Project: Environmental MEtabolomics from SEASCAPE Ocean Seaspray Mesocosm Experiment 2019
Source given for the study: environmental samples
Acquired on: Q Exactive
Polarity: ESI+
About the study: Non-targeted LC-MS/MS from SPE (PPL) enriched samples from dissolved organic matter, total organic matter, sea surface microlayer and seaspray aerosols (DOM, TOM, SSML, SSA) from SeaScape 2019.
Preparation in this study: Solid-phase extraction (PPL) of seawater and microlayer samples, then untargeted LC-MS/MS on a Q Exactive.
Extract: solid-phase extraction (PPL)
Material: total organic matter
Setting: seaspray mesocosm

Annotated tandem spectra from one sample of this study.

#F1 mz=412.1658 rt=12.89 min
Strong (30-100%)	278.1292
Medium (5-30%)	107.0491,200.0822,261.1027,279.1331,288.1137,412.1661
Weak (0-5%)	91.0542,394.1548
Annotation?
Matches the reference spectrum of Coelenteramide. Formula C25H21N3O3, ion [M+H]+, structure OC(Cc1ccc(O)cc1)=Nc1ncc(-c2ccc(O)cc2)nc1Cc1ccccc1. Compound class: Benzenoids > Benzene and substituted derivatives.
Peak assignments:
  91.0542: C7H7+ benzyl/tropylium
  107.0491: C7H7O+ hydroxybenzyl
  200.0822: C11H10N3O+
  261.1027: C17H13N2O+ (*c1ncc(-c2ccc(O)cc2)nc1Cc1ccccc1)
  278.1292: C17H16N3O+
  288.1137: C18H14N3O+
  394.1548: C25H20N3O2+ (loss of H2O)
  412.1661: C25H22N3O3+ (precursor)

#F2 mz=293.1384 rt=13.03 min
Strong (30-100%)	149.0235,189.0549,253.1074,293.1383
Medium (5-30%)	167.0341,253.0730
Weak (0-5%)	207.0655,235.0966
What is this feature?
Ion formula probably C16H21O5+.
Peak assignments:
  149.0235: C8H5O3+
  167.0341: C8H7O4+
  189.0549: C11H9O3+
  253.1074: C13H17O5+ (loss of C3H4)
  293.1383: C16H21O5+ (precursor)

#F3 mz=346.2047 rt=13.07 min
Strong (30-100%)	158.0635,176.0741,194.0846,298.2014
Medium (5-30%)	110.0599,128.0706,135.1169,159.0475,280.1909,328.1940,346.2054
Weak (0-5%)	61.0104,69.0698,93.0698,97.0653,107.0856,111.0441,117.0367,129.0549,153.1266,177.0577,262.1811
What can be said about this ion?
Ion formula probably C17H32NO4S+.
Peak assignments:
  110.0599: C6H8NO+
  128.0706: C6H10NO2+
  129.0549: C6H9O3+
  135.1169: C10H15+
  158.0635: C7H12NOS+
  159.0475: C7H11O2S+
  176.0741: C7H14NO2S+
  194.0846: C7H16NO3S+
  280.1909: C16H26NO3+ (loss of CH6OS)
  298.2014: C16H28NO4+ (loss of CH4S)
  328.1940: C17H30NO3S+ (loss of H2O)
  346.2054: C17H32NO4S+ (precursor)

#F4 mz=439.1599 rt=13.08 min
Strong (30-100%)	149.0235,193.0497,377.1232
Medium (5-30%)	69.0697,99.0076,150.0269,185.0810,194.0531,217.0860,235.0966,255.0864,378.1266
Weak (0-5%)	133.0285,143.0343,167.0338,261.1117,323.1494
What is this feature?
C21H27O10+; most likely C21H26O10 as [M+H]+. No structure assigned.
Peak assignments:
  69.0697: C5H9+
  99.0076: C4H3O3+
  133.0285: C8H5O2+
  149.0235: C8H5O3+
  167.0338: C8H7O4+
  185.0810: C9H13O4+
  193.0497: C10H9O4+
  217.0860: C13H13O3+
  235.0966: C13H15O4+
  255.0864: C12H15O6+
  377.1232: C19H21O8+ (loss of C2H6O2)

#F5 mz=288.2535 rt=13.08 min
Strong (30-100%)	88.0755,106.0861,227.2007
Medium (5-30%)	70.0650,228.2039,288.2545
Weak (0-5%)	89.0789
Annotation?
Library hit: Lauryl diethanolamide; C16H33NO3; [M+H]+; OCCN(CCO)C(=O)CCCCCCCCCCC. The spectrum does not place double bonds or branches. Belongs to Lipids and lipid-like molecules / Fatty Acyls.
Peak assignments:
  70.0650: C4H8N+
  88.0755: C4H10NO+
  106.0861: C4H12NO2+
  227.2007: C14H27O2+ (loss of C2H7NO)
  288.2545: C16H34NO3+ (precursor)

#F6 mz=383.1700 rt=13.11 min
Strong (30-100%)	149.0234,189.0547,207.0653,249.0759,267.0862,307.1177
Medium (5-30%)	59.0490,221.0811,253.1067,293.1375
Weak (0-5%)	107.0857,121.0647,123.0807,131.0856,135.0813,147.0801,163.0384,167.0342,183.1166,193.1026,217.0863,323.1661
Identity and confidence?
C19H27O8+; most likely C19H26O8 as [M+H]+. No structure assigned. Likely class: Benzene and substituted derivatives.
Peak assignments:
  59.0490: C3H7O+
  149.0234: C8H5O3+
  167.0342: C8H7O4+
  189.0547: C11H9O3+
  207.0653: C11H11O4+
  221.0811: C12H13O4+
  249.0759: C13H13O5+
  253.1067: C13H17O5+
  267.0862: C13H15O6+
  293.1375: C16H21O5+ (loss of C3H6O3)
  307.1177: C16H19O6+ (loss of C3H8O2)

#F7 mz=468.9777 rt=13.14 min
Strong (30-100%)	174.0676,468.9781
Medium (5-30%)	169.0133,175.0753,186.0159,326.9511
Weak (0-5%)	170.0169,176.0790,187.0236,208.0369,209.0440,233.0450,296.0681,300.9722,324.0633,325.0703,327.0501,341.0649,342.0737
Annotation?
Unassigned.

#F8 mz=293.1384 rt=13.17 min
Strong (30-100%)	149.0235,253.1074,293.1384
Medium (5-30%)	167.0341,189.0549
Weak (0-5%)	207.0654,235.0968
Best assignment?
Ion formula probably C16H21O5+.
Peak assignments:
  149.0235: C8H5O3+
  167.0341: C8H7O4+
  189.0549: C11H9O3+
  253.1074: C13H17O5+ (loss of C3H4)
  293.1384: C16H21O5+ (precursor)

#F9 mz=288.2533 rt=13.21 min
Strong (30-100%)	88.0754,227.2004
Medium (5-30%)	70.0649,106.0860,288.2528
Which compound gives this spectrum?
[M+H]+ of Lauryl diethanolamide (C16H33NO3); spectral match. C(CC)CCCCCCCCC(=O)N(CCO)CCO Chain, branch and double-bond positions are not determined. Compound class: Lipids and lipid-like molecules > Fatty Acyls.
Peak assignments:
  70.0649: C4H8N+
  88.0754: C4H10NO+
  106.0860: C4H12NO2+
  227.2004: C14H27O2+ (loss of C2H7NO)
  288.2528: C16H34NO3+ (precursor)

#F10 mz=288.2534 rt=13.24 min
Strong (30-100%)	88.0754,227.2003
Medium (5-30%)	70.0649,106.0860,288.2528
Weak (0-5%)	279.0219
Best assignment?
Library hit: Lauryl diethanolamide; C16H33NO3; [M+H]+; CCCCCCCCCCCC(=O)N(CCO)CCO. Branching and double-bond position are not determined by this spectrum. Class: Lipids and lipid-like molecules > Fatty Acyls.
Peak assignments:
  70.0649: C4H8N+
  88.0754: C4H10NO+
  106.0860: C4H12NO2+
  227.2003: C14H27O2+ (loss of C2H7NO)
  288.2528: C16H34NO3+ (precursor)

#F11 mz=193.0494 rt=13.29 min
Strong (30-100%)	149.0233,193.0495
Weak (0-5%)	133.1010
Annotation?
Composition C10H9O4+; not identified further.
Peak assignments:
  149.0233: C8H5O3+ (loss of C2H4O)
  193.0495: C10H9O4+ (precursor)

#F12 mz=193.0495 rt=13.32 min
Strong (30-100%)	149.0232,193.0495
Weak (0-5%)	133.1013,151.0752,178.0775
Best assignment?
Composition C10H9O4+; not identified further.
Possible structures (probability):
  14% 4-[(2-hydroxyethoxy)carbonyl]benzoic acid, O=C(O)c1ccc(C(=O)OCCO)cc1 as [M+H-H2O]+
  9% 3,4-dihydro-2,5-benzodioxocine-1,6-dione, O=C1OCCOC(=O)c2ccccc21 as [M+H]+
  7% 3,6-dioxabicyclo[6.3.1]dodeca-1(12),8,10-triene-2,7-dione, O=C1OCCOC(=O)c2cccc1c2 as [M+H]+
  5% 3,6-dioxabicyclo[6.2.2]dodeca-1(10),8,11-triene-2,7-dione, O=C1OCCOC(=O)c2ccc1cc2 as [M+H]+
  65% not listed
Peak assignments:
  149.0232: C8H5O3+ (loss of C2H4O)
  193.0495: C10H9O4+ (precursor)

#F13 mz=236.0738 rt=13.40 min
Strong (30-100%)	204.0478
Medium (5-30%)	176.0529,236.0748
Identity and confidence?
C12H14NO2S+; most likely C12H13NO2S as [M+H]+. No structure assigned.
Peak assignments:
  176.0529: C10H10NS+ (loss of C2H4O2)
  204.0478: C11H10NOS+ (loss of CH4O)
  236.0748: C12H14NO2S+ (precursor)

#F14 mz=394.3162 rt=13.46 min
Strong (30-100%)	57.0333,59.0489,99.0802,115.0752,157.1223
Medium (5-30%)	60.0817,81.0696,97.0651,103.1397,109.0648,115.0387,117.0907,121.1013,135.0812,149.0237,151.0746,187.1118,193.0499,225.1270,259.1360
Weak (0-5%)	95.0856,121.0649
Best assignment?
C20H44NO6+; most likely C20H40O6 as [M+NH4]+. No structure assigned. Likely class: Organooxygen compounds.
Possible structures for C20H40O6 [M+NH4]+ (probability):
  8% C=CCOCC(C)OCC(C)OCC(C)OCC(C)OCC(C)OCC (in silico)
  4% C=CCOC(C)COC(C)COC(C)COC(C)COC(C)COCC (in silico)
  88% not listed
Peak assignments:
  57.0333: C3H5O+
  59.0489: C3H7O+
  81.0696: C6H9+
  95.0856: C7H11+
  97.0651: C6H9O+
  99.0802: C6H11O+
  109.0648: C7H9O+
  115.0387: C5H7O3+
  115.0752: C6H11O2+
  117.0907: C6H13O2+
  121.0649: C8H9O+
  121.1013: C9H13+
  135.0812: C9H11O+
  151.0746: C9H11O2+
  157.1223: C9H17O2+
  187.1118: C13H15O+

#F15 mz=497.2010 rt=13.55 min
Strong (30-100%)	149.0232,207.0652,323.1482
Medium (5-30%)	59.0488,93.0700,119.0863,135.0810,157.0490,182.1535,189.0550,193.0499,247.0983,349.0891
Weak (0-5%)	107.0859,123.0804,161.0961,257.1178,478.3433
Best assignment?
Composition C24H33O11+; not identified further.
Peak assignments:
  59.0488: C3H7O+
  93.0700: C7H9+
  107.0859: C8H11+
  119.0863: C9H11+
  123.0804: C8H11O+
  135.0810: C9H11O+
  149.0232: C8H5O3+
  157.0490: C7H9O4+
  161.0961: C11H13O+
  189.0550: C11H9O3+
  193.0499: C10H9O4+
  207.0652: C11H11O4+
  257.1178: C16H17O3+
  323.1482: C17H23O6+

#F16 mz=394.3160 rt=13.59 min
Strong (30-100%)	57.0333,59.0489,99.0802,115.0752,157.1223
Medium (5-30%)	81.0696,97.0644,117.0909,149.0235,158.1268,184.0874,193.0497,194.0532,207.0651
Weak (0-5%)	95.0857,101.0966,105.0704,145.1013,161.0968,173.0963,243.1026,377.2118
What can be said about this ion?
C20H44NO6+; most likely C20H40O6 as [M+NH4]+. No structure assigned. Likely class: Organooxygen compounds.
Possible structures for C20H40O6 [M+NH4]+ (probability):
  8% C=CCOCC(C)OCC(C)OCC(C)OCC(C)OCC(C)OCC (in silico)
  4% C=CCOC(C)COC(C)COC(C)COC(C)COC(C)COCC (in silico)
  88% not listed
Peak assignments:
  57.0333: C3H5O+
  59.0489: C3H7O+
  81.0696: C6H9+
  95.0857: C7H11+
  97.0644: C6H9O+
  99.0802: C6H11O+
  101.0966: C6H13O+
  105.0704: C8H9+
  115.0752: C6H11O2+
  117.0909: C6H13O2+
  145.1013: C11H13+
  157.1223: C9H17O2+
  161.0968: C11H13O+
  173.0963: C12H13O+

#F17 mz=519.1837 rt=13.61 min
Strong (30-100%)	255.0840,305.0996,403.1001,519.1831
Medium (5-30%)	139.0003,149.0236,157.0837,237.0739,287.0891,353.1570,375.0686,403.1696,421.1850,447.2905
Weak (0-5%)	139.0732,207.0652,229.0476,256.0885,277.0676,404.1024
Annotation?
C24H32NaO11+; most likely C24H32O11 as [M+Na]+. No structure assigned. Likely class: Carboxylic acids and derivatives.
Peak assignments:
  139.0003: C4H4NaO4+
  149.0236: C8H5O3+
  157.0837: C6H14NaO3+
  237.0739: C10H14NaO5+
  255.0840: C10H16NaO6+
  287.0891: C14H16NaO5+
  305.0996: C14H18NaO6+
  353.1570: C16H26NaO7+
  375.0686: C16H16NaO9+
  403.1001: C18H20NaO9+
  421.1850: C22H29O8+ (loss of C2H3NaO3)
  519.1831: C24H32NaO11+ (precursor)

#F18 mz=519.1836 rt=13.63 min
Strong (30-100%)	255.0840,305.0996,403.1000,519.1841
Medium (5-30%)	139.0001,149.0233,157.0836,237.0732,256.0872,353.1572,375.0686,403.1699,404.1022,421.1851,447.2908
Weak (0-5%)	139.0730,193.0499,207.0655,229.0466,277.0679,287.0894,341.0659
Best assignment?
C24H32NaO11+; most likely C24H32O11 as [M+Na]+. No structure assigned. Likely class: Carboxylic acids and derivatives.
Peak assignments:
  139.0001: C4H4NaO4+
  149.0233: C8H5O3+
  157.0836: C6H14NaO3+
  193.0499: C10H9O4+
  237.0732: C10H14NaO5+
  255.0840: C10H16NaO6+
  277.0679: C12H14NaO6+
  287.0894: C14H16NaO5+
  305.0996: C14H18NaO6+
  353.1572: C16H26NaO7+
  375.0686: C16H16NaO9+
  403.1000: C18H20NaO9+
  421.1851: C22H29O8+ (loss of C2H3NaO3)
  519.1841: C24H32NaO11+ (precursor)

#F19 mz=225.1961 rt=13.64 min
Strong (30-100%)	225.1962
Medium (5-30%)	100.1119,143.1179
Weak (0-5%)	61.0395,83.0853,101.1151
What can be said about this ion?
Best structure, with high confidence: Dicyclohexylurea, O=C(NC1CCCCC1)NC1CCCCC1 (C13H24N2O, [M+H]+). Likely class: Organic carbonic acids and derivatives.
Possible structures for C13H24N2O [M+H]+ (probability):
  98% Dicyclohexylurea, O=C(NC1CCCCC1)NC1CCCCC1
  2% not listed
Peak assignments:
  83.0853: C6H11+ (*C1CCCCC1)
  100.1119: C6H14N+ (*NC1CCCCC1)
  143.1179: C7H15N2O+ (*NC(=O)NC1CCCCC1)
  225.1962: C13H25N2O+ (precursor)

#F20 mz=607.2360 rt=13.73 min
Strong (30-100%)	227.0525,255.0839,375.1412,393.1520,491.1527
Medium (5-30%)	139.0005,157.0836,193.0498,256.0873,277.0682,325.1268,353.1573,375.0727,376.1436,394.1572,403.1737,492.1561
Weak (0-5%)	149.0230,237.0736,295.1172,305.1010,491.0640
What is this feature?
C28H40NaO13+; most likely C28H40O13 as [M+Na]+. No structure assigned.
Peak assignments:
  139.0005: C4H4NaO4+
  149.0230: C8H5O3+
  157.0836: C6H14NaO3+
  193.0498: C10H9O4+
  227.0525: C8H12NaO6+
  237.0736: C10H14NaO5+
  255.0839: C10H16NaO6+
  277.0682: C12H14NaO6+
  353.1573: C16H26NaO7+
  375.1412: C18H24NaO7+
  393.1520: C18H26NaO8+
  403.1737: C22H27O7+
  491.1527: C22H28NaO11+

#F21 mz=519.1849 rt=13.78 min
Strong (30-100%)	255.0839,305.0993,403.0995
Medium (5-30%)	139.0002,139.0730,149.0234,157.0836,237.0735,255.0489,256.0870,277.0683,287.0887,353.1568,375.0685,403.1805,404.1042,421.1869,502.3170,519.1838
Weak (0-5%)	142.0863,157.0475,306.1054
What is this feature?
C24H32NaO11+; most likely C24H32O11 as [M+Na]+. No structure assigned. Likely class: Carboxylic acids and derivatives.
Peak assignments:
  139.0002: C4H4NaO4+
  139.0730: C6H12NaO2+
  149.0234: C8H5O3+
  157.0836: C6H14NaO3+
  237.0735: C10H14NaO5+
  255.0489: C11H11O7+
  255.0839: C10H16NaO6+
  277.0683: C12H14NaO6+
  287.0887: C14H16NaO5+
  305.0993: C14H18NaO6+
  353.1568: C16H26NaO7+
  375.0685: C16H16NaO9+
  403.0995: C18H20NaO9+
  519.1838: C24H32NaO11+ (precursor)

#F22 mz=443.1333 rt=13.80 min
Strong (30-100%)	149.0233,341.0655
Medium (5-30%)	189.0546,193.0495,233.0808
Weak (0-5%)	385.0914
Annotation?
Ion formula probably C23H23O9+.
Peak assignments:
  149.0233: C8H5O3+
  189.0546: C11H9O3+
  193.0495: C10H9O4+
  233.0808: C13H13O4+
  341.0655: C18H13O7+
  385.0914: C20H17O8+ (loss of C3H6O)

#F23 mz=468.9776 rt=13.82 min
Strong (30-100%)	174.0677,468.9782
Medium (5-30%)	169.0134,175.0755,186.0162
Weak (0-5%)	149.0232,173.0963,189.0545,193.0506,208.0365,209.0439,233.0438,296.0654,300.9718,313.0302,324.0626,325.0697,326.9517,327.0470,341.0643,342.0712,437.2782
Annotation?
No confident match or formula.

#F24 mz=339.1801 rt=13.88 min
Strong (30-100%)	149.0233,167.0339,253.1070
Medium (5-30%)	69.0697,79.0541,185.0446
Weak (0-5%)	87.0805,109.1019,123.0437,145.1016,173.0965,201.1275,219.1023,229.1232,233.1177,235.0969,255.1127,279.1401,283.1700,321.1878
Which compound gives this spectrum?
C18H27O6+; most likely C18H26O6 as [M+H]+. No structure assigned. Likely class: Benzene and substituted derivatives.
Possible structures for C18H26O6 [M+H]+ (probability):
  29% bis(3-hydroxy-2,2-dimethylpropyl) benzene-1,4-dicarboxylate, CC(C)(CO)COC(=O)c1ccc(C(=O)OCC(C)(C)CO)cc1
  19% bis(5-hydroxypentyl) benzene-1,4-dicarboxylate, O=C(OCCCCCO)c1ccc(C(=O)OCCCCCO)cc1
  52% not listed
Peak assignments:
  69.0697: C5H9+
  79.0541: C6H7+
  123.0437: C7H7O2+
  149.0233: C8H5O3+
  167.0339: C8H7O4+
  185.0446: C8H9O5+
  235.0969: C13H15O4+
  253.1070: C13H17O5+ (loss of C5H10O)

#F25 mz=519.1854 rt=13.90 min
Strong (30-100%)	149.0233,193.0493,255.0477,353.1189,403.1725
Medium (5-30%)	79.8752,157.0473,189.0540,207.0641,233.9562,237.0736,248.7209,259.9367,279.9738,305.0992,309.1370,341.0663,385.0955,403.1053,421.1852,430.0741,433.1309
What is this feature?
C26H31O11+; most likely C26H30O11 as [M+H]+. No structure assigned. Likely class: Carboxylic acids and derivatives. This ion alone may not settle the call.
Peak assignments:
  149.0233: C8H5O3+
  189.0540: C11H9O3+
  193.0493: C10H9O4+
  207.0641: C11H11O4+
  341.0663: C18H13O7+
  421.1852: C22H29O8+ (loss of C4H2O3)
